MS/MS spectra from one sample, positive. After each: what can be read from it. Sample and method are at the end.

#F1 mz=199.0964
strong (>30%): 93.070 [C7H9+] 107.086 [C8H11+ loss of C2H4O4] 135.080 [C9H11O+ loss of CH2O2 + H2O] 139.075 [C8H11O2+ loss of C2H4O2] 153.091 [C9H13O2+ loss of CH2O2] 199.096 [C10H15O4+ (precursor)]
medium (5-30%): 79.054 [C6H7+] 81.070 [C6H9+] 91.054 [C7H7+] 95.085 [C7H11+] 111.080 [C7H11O+ loss of C3H4O3] 117.070 [C9H9+ loss of CH6O4] 124.076 125.096 [C8H13O+ loss of C2H2O3]
Annotation: Likely formula C10H14O4 ([M+H]+, ion C10H15O4+). Elutes at 3.0 min.

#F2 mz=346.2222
strong (>30%): 286.201 [C15H28NO4+ loss of C2H4O2] 346.223 [C17H32NO6+ (precursor)]
medium (5-30%): 100.076 [C5H10NO+] 101.060 [C5H9O2+] 112.076 [C6H10NO+] 151.112 [C10H15O+] 186.149 [C10H20NO2+] 240.196 [C14H26NO2+] 250.180 [C15H24NO2+ loss of C2H8O4] 287.205
weak (<5%): 81.070 168.138 300.218
Annotation: Likely formula C17H31NO6 ([M+H]+, ion C17H32NO6+). Elutes at 3.0 min.

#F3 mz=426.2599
strong (>30%): 110.071 [C5H8N3+] 426.260 [C21H36N3O6+ (precursor)]
medium (5-30%): 95.060 [C5H7N2+] 112.087 [C5H10N3+] 156.077 [C6H10N3O2+] 380.255 [C20H34N3O4+ loss of CH2O2]
weak (<5%): 83.061 [C4H7N2+] 97.065 113.071 381.260 382.271 [C20H36N3O4+ loss of CO2]
Annotation: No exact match. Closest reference: 3-hydroxytetradecanoyl histidine, CCCCCCCCCCCC(O)CC(=O)NC(Cc1c[nH]cn1)C(=O)O ([M+H]+ 382.2700), shifted by +43.9898 (+CO2). Likely C21H35N3O6, observed as [M+H]+. The link is tentative. Elutes at 3.0 min.

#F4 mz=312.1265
strong (>30%): 112.076 [C6H10NO+] 167.053 [C9H11OS+]
medium (5-30%): 84.081 [C5H10N+] 100.076 [C5H10NO+] 122.060 [C7H8NO+] 124.076 [C7H10NO+] 139.072 140.070 [C7H10NO2+] 168.056 195.099 266.120 [C14H20NO2S+ loss of CH2O2] 293.173 294.115 [C15H20NO3S+ loss of H2O] 294.175
Annotation: The ion is C15H22NO4S+. Elutes at 3.1 min.

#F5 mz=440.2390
strong (>30%): 110.071 [C5H8N3+] 394.234 [C20H32N3O5+ loss of CH2O2] 440.239 [C21H34N3O7+ (precursor)]
medium (5-30%): 95.060 [C5H7N2+] 156.077 [C6H10N3O2+] 395.239
weak (<5%): 83.061 [C4H7N2+] 112.087 [C5H10N3+] 113.071 210.088 [C9H12N3O3+] 367.222 376.223 [C20H30N3O4+ loss of CH2O2 + H2O] 379.223 [C20H31N2O5+ loss of CH3NO2] 396.250 [C20H34N3O5+ loss of CO2]
Annotation: Likely formula C21H33N3O7 ([M+H]+, ion C21H34N3O7+). Elutes at 3.1 min.

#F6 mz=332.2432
strong (>30%): 98.096 [C6H12N+] 144.102 [C7H14NO2+] 268.227 [C16H30NO2+ loss of CH2O2 + H2O] 286.238 [C16H32NO3+ loss of CH2O2] 332.243 [C17H34NO5+ (precursor)]
medium (5-30%): 81.070 [C6H9+] 86.097 [C5H12N+] 88.039 [C3H6NO2+] 100.112 [C6H14N+] 116.107 [C6H14NO+] 132.102 [C6H14NO2+] 147.117 [C11H15+] 269.230 314.232 [C17H32NO4+ loss of H2O]
Annotation: Likely formula C17H33NO5 ([M+H]+, ion C17H34NO5+). Elutes at 3.1 min.

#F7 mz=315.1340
strong (>30%): 124.076 [C7H10NO+] 190.050 [C10H8NO3+]
medium (5-30%): 125.084 146.060 [C9H8NO+] 148.076 [C9H10NO+] 172.040 [C10H6NO2+] 191.053 192.066 [C10H10NO3+] 315.135 [C17H19N2O4+ (precursor)]
weak (<5%): 296.099 297.122
Annotation: Likely formula C17H18N2O4 ([M+H]+, ion C17H19N2O4+). Elutes at 3.1 min.

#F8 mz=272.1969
strong (>30%): 272.197 [C13H26N3O3+ (precursor)]
medium (5-30%): 168.138 [C10H18NO+] 186.149 [C10H20NO2+ loss of C3H6N2O] 254.186 [C13H24N3O2+ loss of H2O]
weak (<5%): 60.056 81.070 [C6H9+] 84.081 [C5H10N+] 124.075 [C7H10NO+] 148.076 [C9H10NO+] 172.133 [C9H18NO2+] 228.170 [C11H22N3O2+ loss of C2H4O] 240.170 [C12H22N3O2+ loss of CH4O] 245.069 255.189
Annotation: Formula C13H25N3O3 ([M+H]+), rings plus double bonds: 3. No structure assigned. Elutes at 3.2 min.

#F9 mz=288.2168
strong (>30%): 74.060 [C3H8NO+] 252.195 [C15H26NO2+ loss of 2 H2O] 270.207 [C15H28NO3+ loss of H2O] 288.217 [C15H30NO4+ (precursor)]
medium (5-30%): 56.050 [C3H6N+] 67.055 [C5H7+] 81.070 [C6H9+] 86.060 [C4H8NO+] 93.070 [C7H9+] 95.086 [C7H11+] 97.065 [C6H9O+] 107.086 [C8H11+] 234.186 [C15H24NO+ loss of 3 H2O] 243.115
Annotation: The ion is C15H30NO4+. Elutes at 3.2 min.

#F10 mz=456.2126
strong (>30%): 192.102 [C11H14NO2+] 265.118 [C13H17N2O4+]
medium (5-30%): 95.086 [C7H11+] 164.107 [C10H14NO+] 266.121 438.199 456.211 [C24H30N3O6+ (precursor)]
weak (<5%): 84.081 289.117 291.133 314.121 315.132 317.113 329.114
Annotation: The ion is C24H30N3O6+. Elutes at 3.3 min.

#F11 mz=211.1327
strong (>30%): 81.070 [C6H9+] 91.054 [C7H7+] 105.070 [C8H9+] 119.086 [C9H11+ loss of C3H8O3] 147.117 [C11H15+ loss of CH2O2 + H2O] 157.101 [C12H13+ loss of 3 H2O] 183.081
medium (5-30%): 67.055 [C5H7+] 97.065 [C6H9O+] 121.102 [C9H13+ loss of C3H6O3] 123.117 [C9H15+ loss of C3H4O3] 155.086 165.127 [C11H17O+ loss of CH2O2] 175.112 [C12H15O+ loss of 2 H2O]
Annotation: Level 3: related to FA 12:2;O2, with -H2O (-18.0106 Da). That gives C12H19O3+. The formula is firmer than the structure. Elutes at 3.3 min.

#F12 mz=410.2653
strong (>30%): 110.071 [C5H8N3+] 156.077 [C6H10N3O2+] 364.259 [C20H34N3O3+ loss of CH2O2] 410.264 [C21H36N3O5+ (precursor)]
medium (5-30%): 84.081 [C5H10N+] 197.227 [C14H29+] 216.825 392.208
weak (<5%): 95.060 [C5H7N2+]
Annotation: Likely formula C21H35N3O5 ([M+H]+, ion C21H36N3O5+). Elutes at 3.3 min.
Candidates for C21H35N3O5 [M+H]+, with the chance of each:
- 0.21 O=C(O)CCCCCCCCCCCCCC(=O)NC(Cc1cnc[nH]1)C(=O)O (in silico)
- 0.79 other

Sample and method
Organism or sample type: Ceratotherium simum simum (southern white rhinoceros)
MS platform: Q Exactive
Study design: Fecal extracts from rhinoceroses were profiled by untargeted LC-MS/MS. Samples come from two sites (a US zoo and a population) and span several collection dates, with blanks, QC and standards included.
Sample metadata: latitude and longitude as deposited: 32.88 N, 117.23 W; material: feces; health: healthy; sex: female; extract: methanol-water (1:1); method: C18 reverse phase, positive ESI, Q Exactive; setting: zoo
Title: SD Zoo - Rhino fecal samples 2019
Accession: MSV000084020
